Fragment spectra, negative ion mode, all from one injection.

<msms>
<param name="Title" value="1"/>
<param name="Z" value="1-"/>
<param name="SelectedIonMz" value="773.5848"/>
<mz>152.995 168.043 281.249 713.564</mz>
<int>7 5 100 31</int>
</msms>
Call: C42H82N2O8P-; most likely C41H81N2O6P as [M+HCOO]-. No structure assigned. Elutes at 583 s. Collision energy 25.
Fragment ions: m/z 168.043 C4H11NO4P-; m/z 281.249 C18H33O2-; m/z 713.564 C40H78N2O6P- (C2H4O2 lost)

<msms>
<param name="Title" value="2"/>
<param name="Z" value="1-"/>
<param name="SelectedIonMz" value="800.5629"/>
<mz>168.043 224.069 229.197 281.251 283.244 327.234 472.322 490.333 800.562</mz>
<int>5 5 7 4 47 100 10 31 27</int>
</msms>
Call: C47H79NO7P-; most likely C47H80NO7P as [M-H]-. No structure assigned. Elutes at 584 s. Collision energy 25.
Fragment ions: m/z 168.043 C4H11NO4P-; m/z 224.069 C7H15NO5P-; m/z 229.197 C17H25-; m/z 283.244 C21H31-; m/z 327.234 C22H31O2-; m/z 472.322 C25H47NO5P-; m/z 800.562 C47H79NO7P- precursor

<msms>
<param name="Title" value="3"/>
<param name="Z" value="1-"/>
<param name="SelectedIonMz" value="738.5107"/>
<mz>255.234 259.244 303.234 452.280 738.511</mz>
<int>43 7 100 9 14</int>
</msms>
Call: [M-H]- of PE 16:0_20:4, C41H74NO8P (rule-based lipid annotation). Elutes at 584 s. Collision energy 25.
Fragment ions: m/z 255.234 C16H31O2-; m/z 259.244 C19H31-; m/z 303.234 C20H31O2-; m/z 452.280 C21H43NO7P-; m/z 738.511 C41H73NO8P- precursor

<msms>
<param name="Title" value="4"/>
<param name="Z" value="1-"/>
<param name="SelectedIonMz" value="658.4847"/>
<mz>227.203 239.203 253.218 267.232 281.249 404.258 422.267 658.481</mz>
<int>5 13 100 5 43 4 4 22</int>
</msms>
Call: C36H69NO7P-; most likely C36H70NO7P as [M-H]-. No structure assigned. Class: Glycerophospholipids. Elutes at 582 s. Collision energy 25.
Fragment ions: m/z 227.203 C14H27O2-; m/z 253.218 C16H29O2-; m/z 281.249 C18H33O2-; m/z 404.258 C20H39NO5P-; m/z 658.481 C36H69NO7P- precursor

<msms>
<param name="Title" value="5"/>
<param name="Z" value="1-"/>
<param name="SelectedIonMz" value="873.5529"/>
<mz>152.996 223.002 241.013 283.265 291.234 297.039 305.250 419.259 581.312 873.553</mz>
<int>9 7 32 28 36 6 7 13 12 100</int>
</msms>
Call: PI 18:0_19:3, C46H83O13P, [M-H]-; phosphatidylinositol by its class-specific fragments. Elutes at 581 s. Collision energy 25.
Fragment ions: m/z 152.996 C3H6O5P-; m/z 223.002 C6H8O7P-; m/z 241.013 C6H10O8P-; m/z 283.265 C18H35O2-; m/z 291.234 C19H31O2-; m/z 297.039 C9H14O9P-; m/z 305.250 C20H33O2-; m/z 419.259 C21H40O6P-; m/z 581.312 C27H50O11P-; m/z 873.553 C46H82O13P- precursor

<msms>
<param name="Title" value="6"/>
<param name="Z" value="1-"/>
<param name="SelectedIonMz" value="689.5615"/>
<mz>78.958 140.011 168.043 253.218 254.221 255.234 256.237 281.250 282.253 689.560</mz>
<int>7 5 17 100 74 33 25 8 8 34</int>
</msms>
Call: Ion formula C38H78N2O6P-; adduct and structure open. This ion alone may not settle the call. Elutes at 583 s. Collision energy 25.
Fragment ions: m/z 140.011 C2H7NO4P-; m/z 168.043 C4H11NO4P-; m/z 253.218 C16H29O2-; m/z 255.234 C16H31O2-; m/z 281.250 C18H33O2-; m/z 689.560 C38H78N2O6P- precursor

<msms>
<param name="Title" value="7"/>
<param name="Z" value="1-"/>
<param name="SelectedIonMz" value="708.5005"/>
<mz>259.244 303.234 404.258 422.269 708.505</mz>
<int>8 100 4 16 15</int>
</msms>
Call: C40H71NO7P-; most likely C40H72NO7P as [M-H]-. No structure assigned. Elutes at 581 s. Collision energy 25.
Fragment ions: m/z 259.244 C19H31-; m/z 303.234 C20H31O2-; m/z 404.258 C20H39NO5P-; m/z 422.269 C20H41NO6P-; m/z 708.505 C40H71NO7P- precursor

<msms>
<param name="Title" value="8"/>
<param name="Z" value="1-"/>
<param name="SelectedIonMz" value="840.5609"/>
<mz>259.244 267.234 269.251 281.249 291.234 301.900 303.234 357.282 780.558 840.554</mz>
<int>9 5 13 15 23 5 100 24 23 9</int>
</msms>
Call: Lipid: PE 20:4_24:5 (C49H80NO8P, [M-H]-). Elutes at 585 s. Collision energy 25.
Fragment ions: m/z 259.244 C19H31-; m/z 267.234 C17H31O2-; m/z 281.249 C18H33O2-; m/z 291.234 C19H31O2-; m/z 303.234 C20H31O2-; m/z 357.282 C24H37O2-; m/z 840.554 C49H79NO8P- precursor

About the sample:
Organism or sample type: Homo sapiens
MS platform: ABI Sciex 6600 TripleTOF
Preparation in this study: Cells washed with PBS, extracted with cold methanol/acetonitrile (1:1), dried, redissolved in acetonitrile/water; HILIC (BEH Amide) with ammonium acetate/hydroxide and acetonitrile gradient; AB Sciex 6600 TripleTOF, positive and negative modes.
Genotype: wild type
Material: Cultured cells
Strain: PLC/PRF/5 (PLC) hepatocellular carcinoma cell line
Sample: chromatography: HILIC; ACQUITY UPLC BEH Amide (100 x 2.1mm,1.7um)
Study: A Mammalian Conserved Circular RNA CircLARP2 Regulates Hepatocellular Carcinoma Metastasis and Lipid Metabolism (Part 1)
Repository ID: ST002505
